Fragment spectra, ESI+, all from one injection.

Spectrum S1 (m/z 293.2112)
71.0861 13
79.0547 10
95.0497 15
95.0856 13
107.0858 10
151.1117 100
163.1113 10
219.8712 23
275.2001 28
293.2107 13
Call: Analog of FA 18:3;O; mass difference -2.0157, -H2. Formula C18H28O3, [M+H]+. The link is tentative. Retention time: 4.8 min.
Annotated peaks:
m/z 293.2107 C18H29O3+ (precursor)
m/z 163.1113 C11H15O+
m/z 151.1117 C10H15O+
m/z 107.0858 C8H11+
m/z 95.0856 C7H11+
m/z 95.0497 C6H7O+
m/z 79.0547 C6H7+
m/z 71.0861 C5H11+

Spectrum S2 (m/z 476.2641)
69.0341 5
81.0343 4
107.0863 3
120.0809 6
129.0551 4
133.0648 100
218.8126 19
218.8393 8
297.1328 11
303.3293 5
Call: Ion formula C26H38NO7+; adduct and structure open. Retention time: 4.9 min.
Annotated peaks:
m/z 133.0648 C9H9O+
m/z 120.0809 C8H10N+
m/z 69.0341 C4H5O+

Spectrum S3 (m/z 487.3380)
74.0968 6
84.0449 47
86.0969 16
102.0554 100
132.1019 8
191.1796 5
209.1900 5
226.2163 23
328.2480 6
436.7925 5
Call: C25H47N2O7+; most likely C25H46N2O7 as [M+H]+. No structure assigned. Likely class: Carboxylic acids and derivatives. Retention time: 5.5 min.
Annotated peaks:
m/z 226.2163 C14H28NO+
m/z 209.1900 C14H25O+
m/z 191.1796 C14H23+
m/z 132.1019 C6H14NO2+
m/z 102.0554 C4H8NO2+
m/z 86.0969 C5H12N+
m/z 84.0449 C4H6NO+
m/z 74.0968 C4H12N+
Ranked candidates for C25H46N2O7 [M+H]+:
Gageotetrin A, CCC(C)CCCCCCCC(O)CC(=O)NC(CCC(=O)O)C(=O)NC(CC(C)C)C(=O)O (0.13)
CCCCCCCCCCCC(O)CC(=O)NC(CCC(=O)O)C(=O)NC(CC(C)C)C(=O)O (in silico) (0.06)
CCCCCCCCCCCC(O)CC(=O)NC(CCC(=O)O)C(=O)NC(C(=O)O)C(C)CC (in silico) (0.03)
none of these (0.78)

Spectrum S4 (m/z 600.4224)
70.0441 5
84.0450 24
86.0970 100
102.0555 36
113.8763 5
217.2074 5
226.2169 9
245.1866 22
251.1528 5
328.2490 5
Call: C31H58N3O8+; most likely C31H57N3O8 as [M+H]+. No structure assigned. Retention time: 5.7 min.
Annotated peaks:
m/z 328.2490 C18H34NO4+
m/z 245.1866 C12H25N2O3+
m/z 226.2169 C14H28NO+
m/z 102.0555 C4H8NO2+
m/z 86.0970 C5H12N+
m/z 84.0450 C4H6NO+

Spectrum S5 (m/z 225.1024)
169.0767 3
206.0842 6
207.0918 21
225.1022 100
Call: Ion formula C14H13N2O+; adduct and structure open. Retention time: 4.7 min.
Annotated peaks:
m/z 225.1022 C14H13N2O+ (precursor)
m/z 207.0918 C14H11N2+
m/z 206.0842 C14H10N2+•
m/z 169.0767 C11H9N2+

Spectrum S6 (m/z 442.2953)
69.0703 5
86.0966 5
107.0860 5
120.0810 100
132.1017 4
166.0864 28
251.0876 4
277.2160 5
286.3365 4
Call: C27H40NO4+; most likely C27H39NO4 as [M+H]+. No structure assigned. Likely class: Carboxylic acids and derivatives. Retention time: 4.8 min.
Annotated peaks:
m/z 277.2160 C18H29O2+
m/z 166.0864 C9H12NO2+
m/z 132.1017 C6H14NO2+
m/z 120.0810 C8H10N+
m/z 107.0860 C8H11+
m/z 86.0966 C5H12N+
m/z 69.0703 C5H9+

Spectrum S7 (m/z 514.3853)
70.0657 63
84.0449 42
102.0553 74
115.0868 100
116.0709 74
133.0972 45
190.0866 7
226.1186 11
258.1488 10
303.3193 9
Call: C27H52N3O6+; most likely C27H51N3O6 as [M+H]+. No structure assigned. Likely class: Carboxylic acids and derivatives. Retention time: 5.0 min.
Annotated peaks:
m/z 258.1488 C16H20NO2+
m/z 226.1186 C10H16N3O3+
m/z 190.0866 C11H12NO2+
m/z 133.0972 C5H13N2O2+
m/z 116.0709 C5H10NO2+
m/z 115.0868 C5H11N2O+
m/z 102.0553 C4H8NO2+
m/z 84.0449 C4H6NO+
m/z 70.0657 C4H8N+
Ranked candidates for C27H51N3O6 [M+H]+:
CCCCCCCCCCCCCCCCC(=O)NC(CCC(=O)O)C(=O)NC(CCCN)C(=O)O (in silico) (0.12)
CCC(C)CCCCCCCCCCCCC(=O)NC(CCC(=O)O)C(=O)NC(CCCN)C(=O)O (in silico) (0.04)
CC(C)CCCCCCCCCCCCCC(=O)NC(CCC(=O)O)C(=O)NC(CCCN)C(=O)O (in silico) (0.03)
none of these (0.81)

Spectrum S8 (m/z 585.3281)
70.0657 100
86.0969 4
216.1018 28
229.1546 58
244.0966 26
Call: Unassigned. Retention time: 4.9 min.

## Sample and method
The study covers: Botrytis cinerea, Bacillus subtilis
MS platform: Q Exactive HF
Method: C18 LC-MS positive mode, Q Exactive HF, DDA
Study: Botrytis-Bacillus - Interaction
